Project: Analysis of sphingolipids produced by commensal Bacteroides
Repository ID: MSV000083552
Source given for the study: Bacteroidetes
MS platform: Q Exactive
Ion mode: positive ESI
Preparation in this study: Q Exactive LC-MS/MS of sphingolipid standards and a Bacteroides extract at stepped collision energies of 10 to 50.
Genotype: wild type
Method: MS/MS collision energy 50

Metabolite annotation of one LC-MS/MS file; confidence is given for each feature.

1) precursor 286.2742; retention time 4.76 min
strong (>30%): 55.055 [C4H7+] 57.070 [C4H9+] 69.070 [C5H9+]
medium (5-30%): 58.065 [C3H8N+] 67.054 [C5H7+] 62.060 [C2H8NO+] 164.940 263.011 53.003 [C3HO+] 167.196 164.083
-> Likely formula C17H35NO2 ([M+H]+, ion C17H36NO2+).

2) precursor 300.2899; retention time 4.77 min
strong (>30%): 55.055 [C4H7+] 57.070 [C4H9+] 69.070 [C5H9+] 58.065 [C3H8N+]
medium (5-30%): 70.065 [C4H8N+] 53.003 [C3HO+] 83.085 [C6H11+]
weak (<5%): 59.049 71.086 67.054 53.039
-> Composition C18H38NO2+; not identified further.

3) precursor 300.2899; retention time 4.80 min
strong (>30%): 55.055 [C4H7+] 69.070 [C5H9+] 57.070 [C4H9+]
medium (5-30%): 58.066 [C3H8N+] 83.085 [C6H11+]
weak (<5%): 70.065 [C4H8N+] 53.003 59.049 53.039 71.086 67.054
-> Composition C18H38NO2+; not identified further.

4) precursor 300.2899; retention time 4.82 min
strong (>30%): 55.055 [C4H7+] 57.070 [C4H9+] 69.070 [C5H9+]
medium (5-30%): 58.066 [C3H8N+] 53.003 [C3HO+] 70.065 [C4H8N+]
weak (<5%): 83.085 [C6H11+] 59.050 [C3H7O+] 71.086 [C5H11+] 67.054 53.039 54.010 81.070
-> Composition C18H38NO2+; not identified further.

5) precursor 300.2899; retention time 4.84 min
strong (>30%): 55.055 [C4H7+] 57.070 [C4H9+] 69.070 [C5H9+]
medium (5-30%): 58.066 [C3H8N+] 53.003 [C3HO+] 70.065 [C4H8N+]
weak (<5%): 83.085 [C6H11+] 71.086 [C5H11+] 67.054 53.039 59.049 89.060 81.070
-> Composition C18H38NO2+; not identified further.

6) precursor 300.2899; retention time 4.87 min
strong (>30%): 55.055 [C4H7+] 69.070 [C5H9+] 57.070 [C4H9+]
medium (5-30%): 58.066 [C3H8N+] 53.003 [C3HO+] 83.085 [C6H11+] 70.065 [C4H8N+]
weak (<5%): 67.054 59.049 89.060 53.039 71.086 97.101 79.054 216.187 209.123 214.142 270.808
-> Composition C18H38NO2+; not identified further.

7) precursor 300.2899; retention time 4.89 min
strong (>30%): 55.055 [C4H7+] 57.070 [C4H9+] 69.070 [C5H9+]
medium (5-30%): 58.066 [C3H8N+] 70.065 [C4H8N+] 53.003 [C3HO+] 89.060
weak (<5%): 81.070 [C6H9+] 67.054 [C5H7+] 117.110 214.190 83.042 120.084 110.923 60.051 212.205 57.934 83.951
-> Composition C18H38NO2+; not identified further.

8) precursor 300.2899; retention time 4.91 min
strong (>30%): 55.055 [C4H7+] 57.070 [C4H9+] 69.070 [C5H9+]
medium (5-30%): 58.066 [C3H8N+] 53.003 [C3HO+] 67.054 [C5H7+] 79.967 106.031 53.039 [C4H5+] 219.064
weak (<5%): 145.140 74.016 59.067
-> Composition C18H38NO2+; not identified further.

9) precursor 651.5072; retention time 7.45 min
strong (>30%): 81.070 [C6H9+] 67.054 [C5H7+] 95.086 [C7H11+] 64.978 510.490 60.045 [C2H6NO+] 69.070 [C5H9+] 83.085 [C6H11+] 492.477 [C32H62NO2+ loss of C2H10NO5P] 84.044 [C4H6NO+] 174.953 109.101 [C8H13+] 312.289 [C19H38NO2+] 266.248 [C17H32NO+]
medium (5-30%): 284.258 [C17H34NO2+] 97.101 [C7H13+] 57.070 [C4H9+] 224.237 [C15H30N+]
-> Composition C34H72N2O7P+; not identified further. Likely class: Organic phosphoric acids and derivatives.

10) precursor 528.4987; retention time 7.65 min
strong (>30%): 60.045 [C2H6NO+] 81.070 [C6H9+] 67.054 [C5H7+] 69.070 [C5H9+] 95.086 [C7H11+] 83.085 [C6H11+] 55.055 [C4H7+] 70.065 [C4H8N+] 109.101 [C8H13+] 57.070 [C4H9+]
medium (5-30%): 97.101 [C7H13+] 71.086 [C5H11+] 224.237 [C15H30N+] 242.247 [C15H32NO+] 56.050 [C3H6N+] 89.060 123.117 [C9H15+] 212.236
-> Composition C32H66NO4+; not identified further. Likely class: Sphingolipids.

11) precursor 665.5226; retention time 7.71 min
strong (>30%): 312.289 [C19H38NO2+] 95.086 [C7H11+] 81.070 [C6H9+] 524.504 [C33H66NO3+ loss of C2H8NO4P] 67.054 [C5H7+] 294.279 [C19H36NO+] 83.086 [C6H11+] 506.493 [C33H64NO2+ loss of C2H10NO5P] 69.070 [C5H9+] 60.045 [C2H6NO+] 97.101 [C7H13+] 109.101 [C8H13+] 84.044 [C4H6NO+] 252.268 [C17H34N+] 57.070 [C4H9+]
medium (5-30%): 55.055 [C4H7+] 270.279 [C17H36NO+] 123.117 [C9H15+]
-> [M+H]+ of PE-Cer 33:0;O3, C35H73N2O7P.

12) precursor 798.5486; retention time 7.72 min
strong (>30%): 538.519 [C34H68NO3+] 312.289 [C19H38NO2+]
medium (5-30%): 294.279 [C19H36NO+] 520.508 [C34H66NO2+] 83.085 [C6H11+] 81.070 [C6H9+] 90.977 60.045 [C2H6NO+] 95.086 [C7H11+] 641.820 84.044 [C4H6NO+]
weak (<5%): 252.268 [C17H34N+] 326.305 [C20H40NO2+] 270.279 [C17H36NO+] 340.947 766.914 64.978 67.054
-> Likely formula C40H80NO12P ([M+H]+, ion C40H81NO12P+).

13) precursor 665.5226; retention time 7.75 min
strong (>30%): 95.085 [C7H11+] 81.070 [C6H9+] 312.289 [C19H38NO2+] 524.504 [C33H66NO3+ loss of C2H8NO4P] 67.054 [C5H7+] 60.045 [C2H6NO+] 294.279 [C19H36NO+] 506.493 [C33H64NO2+ loss of C2H10NO5P] 83.085 [C6H11+] 69.070 [C5H9+] 109.101 [C8H13+] 84.044 [C4H6NO+] 252.268 [C17H34N+] 97.101 [C7H13+] 57.070 [C4H9+] 270.279 [C17H36NO+]
medium (5-30%): 55.055 [C4H7+] 71.086 [C5H11+]
-> [M+H]+ of PE-Cer 33:0;O3, C35H73N2O7P.

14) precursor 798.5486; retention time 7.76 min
strong (>30%): 538.519 [C34H68NO3+] 312.289 [C19H38NO2+]
medium (5-30%): 520.509 [C34H66NO2+] 294.278 [C19H36NO+] 81.070 [C6H9+] 95.085 [C7H11+] 252.269 [C17H34N+] 109.101 [C8H13+] 270.279 [C17H36NO+] 60.045 [C2H6NO+] 67.054 [C5H7+] 84.044 [C4H6NO+] 97.101 [C7H13+] 83.085 [C6H11+]
weak (<5%): 57.070 [C4H9+] 69.070 90.977 123.117
-> Likely formula C40H80NO12P ([M+H]+, ion C40H81NO12P+). Likely class: Sphingolipids.

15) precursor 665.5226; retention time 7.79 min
strong (>30%): 81.070 [C6H9+] 95.086 [C7H11+] 312.289 [C19H38NO2+] 60.045 [C2H6NO+] 67.054 [C5H7+] 524.504 [C33H66NO3+ loss of C2H8NO4P] 294.279 [C19H36NO+] 83.085 [C6H11+] 506.493 [C33H64NO2+ loss of C2H10NO5P] 84.044 [C4H6NO+] 109.101 [C8H13+] 69.070 [C5H9+] 97.101 [C7H13+] 252.268 [C17H34N+] 57.070 [C4H9+]
medium (5-30%): 270.279 [C17H36NO+] 55.055 [C4H7+] 71.086 [C5H11+]
-> [M+H]+ of PE-Cer 33:0;O3, C35H73N2O7P.

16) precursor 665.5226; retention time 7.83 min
strong (>30%): 95.086 [C7H11+] 81.070 [C6H9+] 312.289 [C19H38NO2+] 524.504 [C33H66NO3+ loss of C2H8NO4P] 67.054 [C5H7+] 83.085 [C6H11+] 60.045 [C2H6NO+] 506.493 [C33H64NO2+ loss of C2H10NO5P] 294.279 [C19H36NO+] 109.101 [C8H13+] 84.044 [C4H6NO+] 69.070 [C5H9+] 97.101 [C7H13+] 252.268 [C17H34N+] 57.070 [C4H9+]
medium (5-30%): 55.055 [C4H7+] 298.274 [C18H36NO2+] 270.279 [C17H36NO+]
-> [M+H]+ of PE-Cer 33:0;O3, C35H73N2O7P.

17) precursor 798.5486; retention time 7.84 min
strong (>30%): 538.519 [C34H68NO3+] 312.289 [C19H38NO2+]
medium (5-30%): 520.509 [C34H66NO2+] 294.279 [C19H36NO+] 95.085 [C7H11+] 81.070 [C6H9+] 60.045 [C2H6NO+] 252.268 [C17H34N+] 270.279 [C17H36NO+] 83.085 [C6H11+] 84.044 [C4H6NO+] 97.101 [C7H13+] 109.101 [C8H13+] 67.054 [C5H7+] 69.070 [C5H9+]
weak (<5%): 57.070 [C4H9+] 123.117 111.117
-> Likely formula C40H80NO12P ([M+H]+, ion C40H81NO12P+). Likely class: Sphingolipids.

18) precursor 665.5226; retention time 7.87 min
strong (>30%): 81.070 [C6H9+] 95.086 [C7H11+] 312.289 [C19H38NO2+] 67.054 [C5H7+] 524.504 [C33H66NO3+ loss of C2H8NO4P] 60.045 [C2H6NO+] 294.279 [C19H36NO+] 506.493 [C33H64NO2+ loss of C2H10NO5P] 83.086 [C6H11+] 69.070 [C5H9+] 84.044 [C4H6NO+] 109.101 [C8H13+] 97.101 [C7H13+] 252.268 [C17H34N+] 57.070 [C4H9+]
medium (5-30%): 298.274 [C18H36NO2+] 270.279 [C17H36NO+] 55.055 [C4H7+]
-> [M+H]+ of PE-Cer 33:0;O3, C35H73N2O7P.

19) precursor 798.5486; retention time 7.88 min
strong (>30%): 538.519 [C34H68NO3+] 312.289 [C19H38NO2+]
medium (5-30%): 520.509 [C34H66NO2+] 294.279 [C19H36NO+] 95.086 [C7H11+] 81.070 [C6H9+] 60.045 [C2H6NO+] 252.268 [C17H34N+] 109.101 [C8H13+] 83.086 [C6H11+] 67.054 [C5H7+] 84.044 [C4H6NO+] 97.101 [C7H13+] 270.279 [C17H36NO+] 69.070 [C5H9+]
weak (<5%): 326.305 [C20H40NO2+] 123.117 [C9H15+] 57.070
-> Likely formula C40H80NO12P ([M+H]+, ion C40H81NO12P+). Likely class: Sphingolipids.

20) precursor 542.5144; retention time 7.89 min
strong (>30%): 60.045 [C2H6NO+] 69.070 [C5H9+] 81.070 [C6H9+] 95.086 [C7H11+] 67.054 [C5H7+] 83.086 [C6H11+] 55.055 [C4H7+] 70.065 [C4H8N+] 57.070 [C4H9+] 97.101 [C7H13+] 252.268 [C17H34N+] 109.101 [C8H13+] 270.279 [C17H36NO+]
medium (5-30%): 71.086 [C5H11+] 240.268 [C16H34N+] 56.050 [C3H6N+] 256.264 [C16H34NO+] 79.054 [C6H7+]
-> Composition C33H68NO4+; not identified further. Likely class: Sphingolipids.

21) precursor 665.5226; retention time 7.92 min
strong (>30%): 81.070 [C6H9+] 95.086 [C7H11+] 312.289 [C19H38NO2+] 67.054 [C5H7+] 524.504 [C33H66NO3+ loss of C2H8NO4P] 60.045 [C2H6NO+] 83.086 [C6H11+] 294.279 [C19H36NO+] 69.070 [C5H9+] 506.493 [C33H64NO2+ loss of C2H10NO5P] 84.044 [C4H6NO+] 109.101 [C8H13+] 97.101 [C7H13+] 252.268 [C17H34N+] 57.070 [C4H9+]
medium (5-30%): 55.055 [C4H7+] 298.274 [C18H36NO2+] 270.279 [C17H36NO+]
-> [M+H]+ of PE-Cer 33:0;O3, C35H73N2O7P.

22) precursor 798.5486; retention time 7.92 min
strong (>30%): 538.519 [C34H68NO3+] 312.289 [C19H38NO2+]
medium (5-30%): 520.509 [C34H66NO2+] 294.279 [C19H36NO+] 95.086 [C7H11+] 81.070 [C6H9+] 326.305 [C20H40NO2+] 60.045 [C2H6NO+] 67.054 [C5H7+] 83.086 [C6H11+] 109.101 [C8H13+] 84.044 [C4H6NO+] 97.101 [C7H13+] 252.269 [C17H34N+] 270.279 [C17H36NO+] 69.070 [C5H9+] 308.294 [C20H38NO+]
weak (<5%): 57.070 [C4H9+]
-> Likely formula C40H80NO12P ([M+H]+, ion C40H81NO12P+). Likely class: Sphingolipids.

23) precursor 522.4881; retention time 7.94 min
strong (>30%): 57.070 [C4H9+] 298.347 [C20H44N+] 270.315 [C18H40N+] 58.065 [C3H8N+] 71.086 [C5H11+]
medium (5-30%): 85.101 [C6H13+] 69.070 [C5H9+] 168.936
weak (<5%): 184.215 143.874 280.992 146.957
-> Ion C33H64NO3+; neutral C33H63NO3, RDBE 3; structure open.

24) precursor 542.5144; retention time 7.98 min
strong (>30%): 60.045 [C2H6NO+] 95.086 [C7H11+] 81.070 [C6H9+] 69.070 [C5H9+] 67.054 [C5H7+] 83.085 [C6H11+] 55.055 [C4H7+] 70.065 [C4H8N+] 97.101 [C7H13+] 57.070 [C4H9+] 252.268 [C17H34N+] 109.101 [C8H13+]
medium (5-30%): 270.279 [C17H36NO+] 71.086 [C5H11+] 238.253 [C16H32N+] 240.268 [C16H34N+] 56.050 [C3H6N+] 79.054 [C6H7+]
-> Composition C33H68NO4+; not identified further. Likely class: Sphingolipids.

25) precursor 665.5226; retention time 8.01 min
strong (>30%): 95.086 [C7H11+] 81.070 [C6H9+] 312.289 [C19H38NO2+] 67.054 [C5H7+] 524.504 [C33H66NO3+ loss of C2H8NO4P] 83.086 [C6H11+] 60.045 [C2H6NO+] 294.279 [C19H36NO+] 69.070 [C5H9+] 252.269 [C17H34N+] 109.101 [C8H13+] 506.494 [C33H64NO2+ loss of C2H10NO5P] 97.101 [C7H13+] 84.044 [C4H6NO+] 57.070 [C4H9+] 270.279 [C17H36NO+]
medium (5-30%): 55.055 [C4H7+] 298.274 [C18H36NO2+]
-> [M+H]+ of PE-Cer 33:0;O3, C35H73N2O7P.

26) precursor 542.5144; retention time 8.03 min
strong (>30%): 60.045 [C2H6NO+] 81.070 [C6H9+] 95.085 [C7H11+] 69.070 [C5H9+] 67.054 [C5H7+] 83.085 [C6H11+] 55.055 [C4H7+] 70.065 [C4H8N+] 97.101 [C7H13+] 57.070 [C4H9+] 109.101 [C8H13+]
medium (5-30%): 252.268 [C17H34N+] 270.279 [C17H36NO+] 71.086 [C5H11+] 56.050 [C3H6N+] 238.253 [C16H32N+] 240.268 [C16H34N+] 123.117 [C9H15+]
-> Composition C33H68NO4+; not identified further. Likely class: Sphingolipids.

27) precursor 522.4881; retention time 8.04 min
strong (>30%): 57.070 [C4H9+] 270.315 [C18H40N+] 298.346 [C20H44N+] 58.065 [C3H8N+] 71.086 [C5H11+]
medium (5-30%): 85.101 [C6H13+]
weak (<5%): 53.003 [C3HO+] 110.071 296.331 366.705 225.903 55.055 59.031 71.014
-> Best formula C33H63NO3 as [M+H]+; not identified further.

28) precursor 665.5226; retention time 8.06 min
strong (>30%): 81.070 [C6H9+] 95.086 [C7H11+] 312.290 [C19H38NO2+] 60.045 [C2H6NO+] 67.054 [C5H7+] 84.044 [C4H6NO+] 83.085 [C6H11+] 294.279 [C19H36NO+] 524.504 [C33H66NO3+ loss of C2H8NO4P] 69.070 [C5H9+] 109.101 [C8H13+] 97.101 [C7H13+] 252.268 [C17H34N+] 57.070 [C4H9+]
medium (5-30%): 270.279 [C17H36NO+] 55.055 [C4H7+] 506.493 [C33H64NO2+ loss of C2H10NO5P] 123.117 [C9H15+]
-> [M+H]+ of PE-Cer 33:0;O3, C35H73N2O7P.

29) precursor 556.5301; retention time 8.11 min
strong (>30%): 60.045 [C2H6NO+] 81.070 [C6H9+] 95.085 [C7H11+] 69.070 [C5H9+] 67.054 [C5H7+] 83.085 [C6H11+] 252.268 [C17H34N+] 55.055 [C4H7+] 70.065 [C4H8N+] 270.279 [C17H36NO+] 97.101 [C7H13+] 57.070 [C4H9+] 109.101 [C8H13+]
medium (5-30%): 240.268 [C16H34N+] 71.086 [C5H11+] 56.050 [C3H6N+] 111.117 [C8H15+] 123.117 [C9H15+]
-> Composition C34H70NO4+; not identified further.
